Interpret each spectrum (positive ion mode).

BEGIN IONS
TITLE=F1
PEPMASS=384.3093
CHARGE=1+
331.2633 999 C22H35O2+
349.2729 642 C22H37O3+
100.1133 407
367.2831 220 C22H39O4+
346.0191 143
313.2496 136
88.1133 104
138.0562 80
367.2465 70
293.9793 63
312.0753 61
326.2828 59
337.9635 58
367.1843 55
313.2694 53
116.0515 52
200.0381 51
83.0884 49
285.1443 47
145.0981 46
285.2603 45
147.1196 44
297.0656 43
275.2054 43
105.0712 43
303.2584 40
177.0957 40
327.1060 39
303.2750 37
59.0644 36
339.9844 36
367.2049 36
325.1670 35
149.0923 35
243.1804 35
233.1554 34
END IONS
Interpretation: Composition C22H42NO4+; not identified further. RT 0.8 min.

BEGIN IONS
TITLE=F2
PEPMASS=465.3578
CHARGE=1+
465.3552 999 C28H49O5+ precursor
447.3445 611 C28H47O4+
429.3388 464 C28H45O3+
401.3344 186
411.3387 165
383.1107 136
405.1900 117
331.2578 95
313.2460 82
429.3644 72
404.9788 70
447.3216 49
383.3248 45
348.2956 43
341.2694 43 C20H37O4+
365.1324 22
175.1505 15
100.1127 12
END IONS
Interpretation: Composition C28H49O5+; not identified further. RT 0.9 min.

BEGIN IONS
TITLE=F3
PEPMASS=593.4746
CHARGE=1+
593.4775 999 C36H65O6+ precursor
575.4683 552 C36H63O5+
557.4591 311 C36H61O4+
558.4636 175 C36H62O4+•
533.3372 152
510.3551 140
576.4685 91
435.3503 80 C27H47O4+
279.2325 77 C18H31O2+
533.3578 68
461.3664 60
403.3550 58 C27H47O2+
535.3726 48
463.3453 47 C28H47O5+
427.3604 45
475.3860 45
280.2335 45
389.3433 40 C26H45O2+
100.1153 39
533.2967 37
277.2159 33 C18H29O2+
391.3524 28
407.3506 27 C26H47O3+
533.2455 27
401.3405 25 C27H45O2+
474.2730 25
539.4431 25 C36H59O3+
295.2280 23 C18H31O3+
305.2576 23
492.3495 21
441.3757 20
461.3532 20
521.4498 19
251.1973 18
449.3569 16
275.2108 16
END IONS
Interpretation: Composition C36H65O6+; not identified further. RT 1.9 min.

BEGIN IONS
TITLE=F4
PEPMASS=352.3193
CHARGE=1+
352.3218 999 C22H42NO2+ precursor
335.2945 514 C22H39O2+
317.2853 52 C22H37O+
95.0861 43 C7H11+
81.0722 39
123.1173 33 C9H15+
279.0915 33
135.1181 30 C10H15+
307.3003 27 C21H39O+
67.0562 26
109.1013 26 C8H13+
121.1024 25 C9H13+
269.1638 23
173.1311 23
310.1861 19
100.1124 16
335.2201 16
127.0874 15
137.1320 15
265.2203 15
83.0862 15
69.0719 14
161.1322 13
334.3113 13
163.1481 13
133.1036 13
251.1301 13
141.1275 13
299.2744 12
251.1992 12
79.0554 12
187.1470 12
145.0993 12
151.1470 12
179.1424 12
131.0860 12
END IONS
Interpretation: Composition C22H42NO2+; not identified further. RT 2.1 min.

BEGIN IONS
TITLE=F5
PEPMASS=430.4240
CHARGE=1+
395.3890 999 C26H51O2+
377.3768 398 C26H49O+
359.3659 139 C26H47+
430.4226 120 C26H56NO3+ precursor
100.1138 88
88.1125 59
149.1339 48
135.1194 45
241.2173 43
297.2815 43
281.2461 41
195.1730 37
269.2465 37
283.2648 35
185.1537 32
83.0864 30
97.0654 29
71.0897 29
153.1310 26
167.1416 26
85.1015 25
211.2405 25
177.1642 25
209.1873 25
247.2464 24
57.0724 23
115.0724 23
139.1118 23
213.1846 22
233.2231 22
163.1487 22
395.3340 22
95.0862 21
279.2702 21
225.2547 20
171.1419 20
END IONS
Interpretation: Likely formula C26H52O3 ([M+NH4]+, ion C26H56NO3+). Likely class: Fatty Acyls. RT 3.7 min.
Ranked candidates for C26H52O3 [M+NH4]+: 0.06 15-hydroxyhexacosanoic acid, CCCCCCCCCCCC(O)CCCCCCCCCCCCCC(=O)O | 0.06 14-hydroxyhexacosanoic acid, CCCCCCCCCCCCC(O)CCCCCCCCCCCCC(=O)O | 0.88 something else

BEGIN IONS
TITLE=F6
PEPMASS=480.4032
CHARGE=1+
445.3675 999 C29H49O3+
463.3777 734 C29H51O4+
480.4005 327 C29H54NO4+ precursor
403.3591 263 C27H47O2+
417.3742 143 C28H49O2+
399.3661 121
385.3487 101 C27H45O+
337.3472 66 C23H45O+
427.3504 64
167.0687 57
137.0570 54
125.0572 49
88.1136 47
189.1278 41 C13H17O+
291.1962 41
193.1215 39
291.2331 38
427.3774 31
177.0912 28
139.0783 26
127.0376 26
319.2242 24
277.2156 22
305.2471 20
347.3024 20
409.3447 20
151.0741 20
235.1280 19
319.3365 19
177.1256 19
111.1191 19
137.1329 19
357.2845 17
123.1149 17
165.0846 16
221.1176 16
END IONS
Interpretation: Composition C29H54NO4+; not identified further. RT 4.9 min.

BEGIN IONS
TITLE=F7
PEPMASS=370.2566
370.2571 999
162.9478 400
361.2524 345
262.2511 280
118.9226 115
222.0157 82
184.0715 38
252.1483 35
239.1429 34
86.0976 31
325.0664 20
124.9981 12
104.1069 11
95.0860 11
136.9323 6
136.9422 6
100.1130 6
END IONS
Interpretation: No confident match or formula. RT 5.2 min.

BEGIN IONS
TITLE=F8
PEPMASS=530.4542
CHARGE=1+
431.3510 999 C28H47O3+
530.4523 407 C34H60NO3+ precursor
100.1148 77
167.0696 69 C9H11O3+
403.3653 40
207.0934 37
362.1916 30
165.0879 20
140.1225 19
413.3390 16
207.1112 14
225.0002 12
165.0540 10
END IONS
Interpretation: Composition C34H60NO3+; not identified further. RT 5.4 min.

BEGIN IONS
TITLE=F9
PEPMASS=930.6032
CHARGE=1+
653.5483 999
930.6065 234 C49H89NO13P+ precursor
913.5755 145 C49H86O13P+
627.5310 11
END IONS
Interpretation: Likely formula C49H85O13P ([M+NH4]+, ion C49H89NO13P+). Likely class: Glycerophospholipids. RT 6.0 min.

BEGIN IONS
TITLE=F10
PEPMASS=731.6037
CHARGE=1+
731.6043 999 C41H84N2O6P+ precursor
590.5832 290
184.0733 216 C5H15NO4P+
572.5780 94 C39H74NO+
713.5933 49 C41H82N2O5P+
250.2537 13 C17H32N+
378.3701 8
713.6416 6
339.2815 6
236.2420 5
696.5687 5
END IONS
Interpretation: The ion is best explained as C41H84N2O6P+. RT 7.5 min.

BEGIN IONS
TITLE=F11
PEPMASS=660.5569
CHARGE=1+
339.2890 999 C21H39O3+
660.5539 781 C41H74NO5+ precursor
643.5277 356 C41H71O5+
337.2727 162 C21H37O3+
625.5123 160
361.2736 149 C23H37O3+
287.2365 116 C20H31O+
269.2259 67 C20H29+
203.1776 37
313.2747 24
387.2885 24
363.2903 23
265.2496 16
121.1015 15
271.2382 13
189.1658 13
551.4792 12
135.1173 11
END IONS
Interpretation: Likely formula C41H70O5 ([M+NH4]+, ion C41H74NO5+). Likely class: Glycerolipids. RT 7.5 min.

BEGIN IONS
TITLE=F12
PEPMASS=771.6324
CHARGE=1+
630.6146 999
612.6060 280
753.6229 139 C44H86N2O5P+
184.0734 95 C5H15NO4P+
264.2682 50 C18H34N+
710.5837 34
728.5286 30
712.5292 16
608.5697 16
390.3731 13
185.0752 11
END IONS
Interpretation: Composition C44H88N2O6P+; not identified further. RT 7.8 min.

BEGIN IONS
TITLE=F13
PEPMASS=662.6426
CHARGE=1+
644.6339 999 C43H82NO2+
662.6410 380 C43H84NO3+ precursor
264.2690 312 C18H34N+
278.2837 117 C19H36N+
626.6224 99 C43H80NO+
282.2797 43 C18H36NO+
429.3751 33
614.6214 28
252.2674 24
462.3679 23
445.3656 23
440.3775 18
658.5989 17
439.3830 14
250.2531 11
296.2967 10
262.2497 10
END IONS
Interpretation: Fragments are those of a ceramide. Mass fits Cer 43:2;O2, C43H83NO3, as [M+H]+. RT 8.6 min.

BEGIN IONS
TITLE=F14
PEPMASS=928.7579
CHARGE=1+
928.7450 999
629.4769 329 C39H65O6+
631.4899 276 C39H67O6+
601.5168 191 C39H69O4+
911.7309 71 C57H99O8+
293.2079 57
893.7174 54
869.6273 41
575.4932 23
655.4880 18
605.4793 14 C37H65O6+
577.5162 10
869.6583 10
637.4744 9
863.5883 7
875.7247 7
275.1997 7
868.5877 6
611.4879 6
925.7841 5
END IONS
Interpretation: Likely formula C57H98O8 ([M+NH4]+, ion C57H102NO8+). Likely class: Glycerolipids. RT 8.7 min.

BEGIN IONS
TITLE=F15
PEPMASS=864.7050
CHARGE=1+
864.7109 999 C55H94NO6+ precursor
565.4811 143 C35H65O5+
577.5168 142 C37H69O4+
591.4971 140 C37H67O5+
543.4404 70 C35H59O4+
519.4384 49 C33H59O4+
847.6771 48 C55H91O6+
597.4820 36
847.7318 35
551.5003 28 C35H67O4+
545.4560 26 C35H61O4+
599.5054 23 C39H67O4+
567.4436 23 C37H59O4+
623.4977 18
549.4866 11 C35H65O4+
339.2929 10
601.5174 10 C39H69O4+
647.4941 9
619.4763 9 C41H63O4+
593.4562 8 C39H61O4+
621.4789 8
649.5181 8 C43H69O4+
573.4832 8
569.4607 8 C37H61O4+
257.2089 7
269.2259 7 C20H29+
547.4688 7
203.1769 6
829.6580 6
829.6884 6
782.5611 5
571.4796 5
235.2025 5
806.5759 5
END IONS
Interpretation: Best ion formula, uncertain: C55H94NO6+. RT 9.5 min.

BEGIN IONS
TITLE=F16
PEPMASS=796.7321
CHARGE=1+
796.7366 999 C49H98NO6+ precursor
523.4721 698 C33H63O4+
551.5047 245 C35H67O4+
495.4394 199 C31H59O4+
579.5297 120
607.5687 36 C39H75O4+
239.2357 22
184.0739 22
369.3441 16
439.3825 14
211.2014 12
END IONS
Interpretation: Likely formula C49H94O6 ([M+NH4]+, ion C49H98NO6+). Likely class: Glycerolipids. RT 10.3 min.

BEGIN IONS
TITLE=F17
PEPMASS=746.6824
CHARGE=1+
746.6805 999 C51H88NO2+ precursor
100.1127 219 C6H14N+
369.3503 175 C27H45+
184.0724 153
74.0972 49 C4H12N+
74.1026 38
317.1761 28
133.0823 17
318.1835 15
83.0878 13
605.5292 10 C42H69O2+
219.2125 9 C16H27+
215.1710 9
102.1299 9
442.3951 9
243.1989 7
END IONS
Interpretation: Formula only (level 4): ion C51H88NO2+; adduct uncertain. RT 10.5 min.

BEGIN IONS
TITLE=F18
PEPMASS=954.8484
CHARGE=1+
954.8471 999 C61H112NO6+ precursor
633.5805 186 C41H77O4+
937.8141 128
653.5496 105 C43H73O4+
655.5627 57 C43H75O4+
605.5483 50 C39H73O4+
627.5367 42 C41H71O4+
631.5621 24
607.5660 24 C39H75O4+
341.3061 18 C21H41O3+
287.2362 18 C20H31O+
657.5758 17
681.5771 17
625.5151 17
599.4962 12
269.2253 12 C20H29+
203.1807 11 C15H23+
579.5319 11 C37H71O4+
659.5962 9 C43H79O4+
367.3229 8 C23H43O3+
315.2695 7
313.2553 7
919.7977 7
END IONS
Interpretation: Composition C61H112NO6+; not identified further. RT 10.7 min.

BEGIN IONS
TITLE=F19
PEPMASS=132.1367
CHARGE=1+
132.1387 999 C7H18NO+ precursor
86.0973 843 C5H12N+
58.0678 104
114.1277 61 C7H16N+
90.0929 45
100.1135 40
72.0830 38
115.1362 33
74.0618 27
62.9307 27
103.9567 26
115.0863 19
86.0629 13
END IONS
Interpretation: Likely formula C7H17NO ([M+H]+, ion C7H18NO+). Likely class: Organonitrogen compounds. RT 11.4 min.

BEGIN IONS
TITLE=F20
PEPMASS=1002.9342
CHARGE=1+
1002.9379 999 C64H124NO6+ precursor
703.6571 191 C46H87O4+
603.5336 128 C39H71O4+
705.6724 79 C46H89O4+
701.6428 51 C46H85O4+
729.6756 44 C48H89O4+
577.5189 24 C37H69O4+
575.5026 19 C37H67O4+
589.5204 11 C38H69O4+
731.6881 9 C48H91O4+
100.1132 7
673.6099 7
605.5562 6
985.9200 6
617.5517 6
715.6561 5
END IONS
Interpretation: Best ion formula, uncertain: C64H124NO6+. RT 11.7 min.

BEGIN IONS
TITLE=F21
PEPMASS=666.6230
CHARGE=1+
369.3509 999 C27H45+
666.6148 360 C45H80NO2+ precursor
631.5374 55
161.1324 20
147.1157 19
135.1157 13
259.2440 13
175.1494 13
257.2231 11
203.1792 10
END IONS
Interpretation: Likely formula C45H76O2 ([M+NH4]+, ion C45H80NO2+). Likely class: Steroids and steroid derivatives. RT 15.4 min.

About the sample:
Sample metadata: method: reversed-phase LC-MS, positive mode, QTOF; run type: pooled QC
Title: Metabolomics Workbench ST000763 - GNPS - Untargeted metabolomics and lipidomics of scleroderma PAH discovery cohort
